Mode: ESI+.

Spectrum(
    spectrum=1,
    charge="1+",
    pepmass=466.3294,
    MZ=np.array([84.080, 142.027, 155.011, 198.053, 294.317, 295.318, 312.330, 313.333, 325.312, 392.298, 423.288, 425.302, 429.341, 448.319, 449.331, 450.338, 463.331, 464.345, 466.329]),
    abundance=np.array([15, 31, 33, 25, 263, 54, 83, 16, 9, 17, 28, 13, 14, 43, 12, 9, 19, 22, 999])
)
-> Ion C23H49NO6P+, likely [M+H]+ of C23H48NO6P; structure open. Likely class: Glycerophospholipids. It comes off at 8.6 min.
Possible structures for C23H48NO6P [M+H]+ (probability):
- CCCCCCCCC=CCCCCCCCCNCCOP(=O)(O)OCC(O)CO (in silico): 9%
- not listed: 91%

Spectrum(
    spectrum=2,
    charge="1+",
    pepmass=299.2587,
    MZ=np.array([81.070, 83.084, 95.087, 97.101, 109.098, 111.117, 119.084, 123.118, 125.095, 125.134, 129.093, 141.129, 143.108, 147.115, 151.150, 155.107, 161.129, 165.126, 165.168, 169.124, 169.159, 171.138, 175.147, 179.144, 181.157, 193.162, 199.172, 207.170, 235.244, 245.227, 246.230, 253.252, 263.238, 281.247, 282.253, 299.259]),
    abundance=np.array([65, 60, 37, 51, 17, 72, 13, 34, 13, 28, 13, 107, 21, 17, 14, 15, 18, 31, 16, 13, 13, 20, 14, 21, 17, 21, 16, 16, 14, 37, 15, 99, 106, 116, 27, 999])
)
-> Composition C18H35O3+; not identified further. It comes off at 8.8 min.

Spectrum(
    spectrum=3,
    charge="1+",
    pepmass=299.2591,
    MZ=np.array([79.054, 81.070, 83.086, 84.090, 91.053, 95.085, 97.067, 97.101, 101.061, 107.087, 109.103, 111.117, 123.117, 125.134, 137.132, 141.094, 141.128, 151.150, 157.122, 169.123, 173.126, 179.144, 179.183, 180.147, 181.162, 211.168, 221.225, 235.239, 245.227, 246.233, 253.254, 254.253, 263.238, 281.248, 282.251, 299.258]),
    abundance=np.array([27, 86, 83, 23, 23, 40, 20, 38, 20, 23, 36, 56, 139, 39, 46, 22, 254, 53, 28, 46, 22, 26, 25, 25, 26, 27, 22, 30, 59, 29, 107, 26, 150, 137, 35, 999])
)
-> Composition C18H35O3+; not identified further. It comes off at 8.7 min.

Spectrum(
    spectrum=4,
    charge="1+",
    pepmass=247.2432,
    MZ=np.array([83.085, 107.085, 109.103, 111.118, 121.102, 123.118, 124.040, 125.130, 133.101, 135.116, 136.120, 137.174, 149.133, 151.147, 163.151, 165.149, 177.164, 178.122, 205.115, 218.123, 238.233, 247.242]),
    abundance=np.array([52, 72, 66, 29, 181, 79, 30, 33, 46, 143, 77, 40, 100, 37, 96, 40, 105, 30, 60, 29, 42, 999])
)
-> Main product ions: 177.164 C13H21+, 135.116 C10H15+, 121.102 C9H13+. Composition C18H31+; not identified further. It comes off at 8.5 min.

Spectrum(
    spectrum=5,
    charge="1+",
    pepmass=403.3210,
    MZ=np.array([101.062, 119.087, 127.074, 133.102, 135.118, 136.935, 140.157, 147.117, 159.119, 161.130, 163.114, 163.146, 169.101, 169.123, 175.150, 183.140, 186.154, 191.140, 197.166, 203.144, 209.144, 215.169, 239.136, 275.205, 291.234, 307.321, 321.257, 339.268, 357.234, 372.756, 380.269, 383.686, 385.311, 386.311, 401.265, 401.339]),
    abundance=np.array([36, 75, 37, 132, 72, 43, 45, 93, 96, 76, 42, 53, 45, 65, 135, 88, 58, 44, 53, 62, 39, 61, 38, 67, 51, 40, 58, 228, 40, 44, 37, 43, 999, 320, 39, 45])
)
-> Composition C26H43O3+; not identified further. Likely class: Steroids and steroid derivatives. It comes off at 8.6 min.
Possible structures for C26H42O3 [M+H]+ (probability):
- CC(CCC(C)C1CCC2C3CC=C4CC(O)CCC4(C)C3CCC12C)C(=O)O: 14%
- not listed: 86%

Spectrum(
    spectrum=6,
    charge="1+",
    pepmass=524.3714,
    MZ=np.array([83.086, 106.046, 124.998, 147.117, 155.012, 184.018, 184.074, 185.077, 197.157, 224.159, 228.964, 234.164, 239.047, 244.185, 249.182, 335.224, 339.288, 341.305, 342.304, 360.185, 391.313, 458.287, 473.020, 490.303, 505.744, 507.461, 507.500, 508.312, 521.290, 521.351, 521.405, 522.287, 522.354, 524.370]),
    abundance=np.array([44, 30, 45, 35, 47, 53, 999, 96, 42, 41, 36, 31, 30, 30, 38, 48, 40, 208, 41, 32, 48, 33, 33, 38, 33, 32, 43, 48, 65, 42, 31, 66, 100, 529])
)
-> Composition C26H55NO7P+; not identified further. Likely class: Glycerophospholipids. It comes off at 8.3 min.

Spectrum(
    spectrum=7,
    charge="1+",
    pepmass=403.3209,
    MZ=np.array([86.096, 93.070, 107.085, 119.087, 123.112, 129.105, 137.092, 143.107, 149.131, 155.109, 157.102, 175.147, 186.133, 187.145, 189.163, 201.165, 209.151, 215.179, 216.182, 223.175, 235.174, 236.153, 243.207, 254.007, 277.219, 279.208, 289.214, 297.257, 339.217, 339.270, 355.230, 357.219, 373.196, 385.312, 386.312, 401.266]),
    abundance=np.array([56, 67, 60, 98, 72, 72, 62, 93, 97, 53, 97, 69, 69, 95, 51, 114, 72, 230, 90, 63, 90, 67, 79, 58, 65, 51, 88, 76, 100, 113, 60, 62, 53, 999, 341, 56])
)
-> Composition C26H43O3+; not identified further. Likely class: Steroids and steroid derivatives. It comes off at 8.6 min.

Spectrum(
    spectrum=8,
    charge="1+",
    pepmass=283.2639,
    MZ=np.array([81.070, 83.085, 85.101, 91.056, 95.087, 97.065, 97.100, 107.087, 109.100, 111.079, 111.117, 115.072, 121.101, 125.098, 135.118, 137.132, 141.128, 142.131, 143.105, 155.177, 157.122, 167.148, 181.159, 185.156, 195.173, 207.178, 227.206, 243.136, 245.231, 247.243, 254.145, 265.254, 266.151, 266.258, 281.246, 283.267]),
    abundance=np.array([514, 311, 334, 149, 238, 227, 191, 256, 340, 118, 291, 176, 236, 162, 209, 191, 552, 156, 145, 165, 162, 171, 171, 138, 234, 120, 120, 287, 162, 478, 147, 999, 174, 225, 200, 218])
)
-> Fragment formulas: 265.254 C18H33O+, 247.243 C18H31+, 141.128 C9H17O+, 109.100 C8H13+, 85.101 C6H13+, 81.070 C6H9+. Composition C18H35O2+; not identified further. It comes off at 8.7 min.

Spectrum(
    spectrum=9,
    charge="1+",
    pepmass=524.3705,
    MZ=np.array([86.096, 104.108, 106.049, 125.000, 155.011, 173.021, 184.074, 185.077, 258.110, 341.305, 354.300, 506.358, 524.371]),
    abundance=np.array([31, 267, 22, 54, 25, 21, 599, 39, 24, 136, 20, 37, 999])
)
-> lysophosphatidylcholine; LPC 18:0; C26H54NO7P; [M+H]+. It comes off at 8.4 min.

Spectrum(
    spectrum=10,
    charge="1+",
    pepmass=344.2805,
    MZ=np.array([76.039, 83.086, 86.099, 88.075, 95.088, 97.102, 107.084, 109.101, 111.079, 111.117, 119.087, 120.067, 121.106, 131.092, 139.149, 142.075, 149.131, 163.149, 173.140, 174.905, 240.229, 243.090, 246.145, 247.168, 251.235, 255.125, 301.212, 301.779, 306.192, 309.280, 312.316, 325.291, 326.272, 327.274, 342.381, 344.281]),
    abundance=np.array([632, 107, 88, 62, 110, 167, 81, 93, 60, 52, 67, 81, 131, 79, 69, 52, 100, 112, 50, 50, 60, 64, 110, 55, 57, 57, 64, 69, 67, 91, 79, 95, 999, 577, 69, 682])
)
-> Fragments: 326.272 C19H36NO3+, 76.039 C2H6NO2+. Composition C19H38NO4+; not identified further. It comes off at 8.2 min.

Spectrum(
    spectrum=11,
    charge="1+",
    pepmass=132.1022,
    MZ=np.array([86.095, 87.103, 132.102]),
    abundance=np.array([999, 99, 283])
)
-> Ion C6H14NO2+, likely [M+H]+ of C6H13NO2; structure open. Likely class: Carboxylic acids and derivatives. It comes off at 8.8 min.
Possible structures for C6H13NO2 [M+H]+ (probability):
- Leucine, CC(C)CC(N)C(=O)O: 28%
- Isoleucine, CCC(C)C(N)C(=O)O: 8%
- not listed: 64%

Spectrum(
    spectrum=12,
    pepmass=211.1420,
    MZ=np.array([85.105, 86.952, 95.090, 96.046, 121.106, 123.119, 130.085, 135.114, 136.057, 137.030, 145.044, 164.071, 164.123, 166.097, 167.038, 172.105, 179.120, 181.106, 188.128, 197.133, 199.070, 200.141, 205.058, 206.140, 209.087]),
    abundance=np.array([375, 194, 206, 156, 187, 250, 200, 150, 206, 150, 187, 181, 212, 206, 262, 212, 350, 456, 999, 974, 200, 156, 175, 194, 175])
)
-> Unassigned. It comes off at 8.5 min.

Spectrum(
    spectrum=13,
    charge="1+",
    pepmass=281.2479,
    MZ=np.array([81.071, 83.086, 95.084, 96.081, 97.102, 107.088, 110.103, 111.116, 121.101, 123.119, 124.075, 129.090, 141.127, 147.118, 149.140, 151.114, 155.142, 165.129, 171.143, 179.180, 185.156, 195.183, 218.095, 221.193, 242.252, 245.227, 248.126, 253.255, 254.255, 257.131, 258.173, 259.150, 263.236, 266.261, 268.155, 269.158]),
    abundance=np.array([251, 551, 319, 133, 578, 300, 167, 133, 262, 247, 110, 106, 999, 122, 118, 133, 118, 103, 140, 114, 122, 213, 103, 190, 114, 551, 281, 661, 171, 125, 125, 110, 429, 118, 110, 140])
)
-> Composition C18H33O2+; not identified further. It comes off at 8.8 min.

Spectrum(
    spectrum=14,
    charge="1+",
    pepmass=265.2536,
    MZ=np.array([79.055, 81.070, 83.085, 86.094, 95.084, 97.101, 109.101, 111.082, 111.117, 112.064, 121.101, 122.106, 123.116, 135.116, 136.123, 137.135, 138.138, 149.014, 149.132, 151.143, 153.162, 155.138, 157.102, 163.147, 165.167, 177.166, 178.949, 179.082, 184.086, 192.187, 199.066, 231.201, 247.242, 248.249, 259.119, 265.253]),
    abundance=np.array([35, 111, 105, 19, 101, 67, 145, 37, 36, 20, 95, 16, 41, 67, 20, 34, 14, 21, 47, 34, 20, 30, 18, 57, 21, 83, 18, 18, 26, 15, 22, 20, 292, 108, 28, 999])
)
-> Composition C18H33O+; not identified further. It comes off at 8.4 min.

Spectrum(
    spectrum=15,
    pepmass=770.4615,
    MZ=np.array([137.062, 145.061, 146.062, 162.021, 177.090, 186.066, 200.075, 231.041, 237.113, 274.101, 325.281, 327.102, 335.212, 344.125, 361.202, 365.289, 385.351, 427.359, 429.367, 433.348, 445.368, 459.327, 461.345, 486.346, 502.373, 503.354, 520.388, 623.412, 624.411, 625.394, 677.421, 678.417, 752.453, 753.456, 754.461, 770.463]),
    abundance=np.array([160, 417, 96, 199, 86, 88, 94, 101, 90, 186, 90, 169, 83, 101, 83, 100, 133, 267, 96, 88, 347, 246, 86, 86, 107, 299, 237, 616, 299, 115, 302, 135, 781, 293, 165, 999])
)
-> Unassigned. It comes off at 8.2 min.

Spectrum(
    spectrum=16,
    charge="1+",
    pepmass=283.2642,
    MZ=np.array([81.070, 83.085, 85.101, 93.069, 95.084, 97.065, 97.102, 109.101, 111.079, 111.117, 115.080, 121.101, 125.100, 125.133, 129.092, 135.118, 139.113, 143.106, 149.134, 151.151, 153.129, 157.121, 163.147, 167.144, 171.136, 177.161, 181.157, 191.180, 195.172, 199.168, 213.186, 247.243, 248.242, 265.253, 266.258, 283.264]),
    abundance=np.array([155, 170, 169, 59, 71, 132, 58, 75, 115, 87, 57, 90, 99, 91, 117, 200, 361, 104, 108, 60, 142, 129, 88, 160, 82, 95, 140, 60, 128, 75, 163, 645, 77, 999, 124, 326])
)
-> Composition C18H35O2+; not identified further. It comes off at 8.4 min.

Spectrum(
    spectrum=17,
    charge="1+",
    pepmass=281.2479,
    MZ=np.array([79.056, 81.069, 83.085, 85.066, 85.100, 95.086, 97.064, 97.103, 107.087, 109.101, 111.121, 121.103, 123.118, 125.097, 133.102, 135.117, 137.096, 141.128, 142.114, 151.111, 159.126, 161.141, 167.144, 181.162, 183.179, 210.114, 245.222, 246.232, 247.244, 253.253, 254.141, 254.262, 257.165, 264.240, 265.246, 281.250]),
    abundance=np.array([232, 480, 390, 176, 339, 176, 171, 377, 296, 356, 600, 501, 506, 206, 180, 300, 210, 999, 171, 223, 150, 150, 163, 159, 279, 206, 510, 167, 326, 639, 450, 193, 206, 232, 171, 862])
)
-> Fragments: 253.253 C17H33O+, 141.128 C9H17O+, 123.118 C9H15+. Composition C18H33O2+; not identified further. It comes off at 8.8 min.

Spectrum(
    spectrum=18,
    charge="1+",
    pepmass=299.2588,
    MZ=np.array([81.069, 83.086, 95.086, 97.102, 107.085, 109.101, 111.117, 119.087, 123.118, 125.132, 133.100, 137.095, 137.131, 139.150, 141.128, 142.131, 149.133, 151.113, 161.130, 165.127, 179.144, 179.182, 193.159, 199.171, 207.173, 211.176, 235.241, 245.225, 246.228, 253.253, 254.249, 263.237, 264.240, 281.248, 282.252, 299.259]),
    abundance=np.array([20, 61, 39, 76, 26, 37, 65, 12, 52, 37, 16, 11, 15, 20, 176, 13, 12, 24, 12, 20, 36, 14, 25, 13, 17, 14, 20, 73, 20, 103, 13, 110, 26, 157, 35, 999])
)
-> Composition C18H35O3+; not identified further. Likely class: Fatty Acyls. It comes off at 8.7 min.

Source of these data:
Sample origin: Mus musculus
MS platform: maXis
Method: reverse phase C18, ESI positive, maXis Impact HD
Time: 6 months
Health: FVB NASH driven HCC, CD8ko
Antibiotics: none
Treatment: high-fat diet
Strain: B6
Genotype: Cd8a knockout
Extract: ethanol-water (9:1)
Material: feces
Project: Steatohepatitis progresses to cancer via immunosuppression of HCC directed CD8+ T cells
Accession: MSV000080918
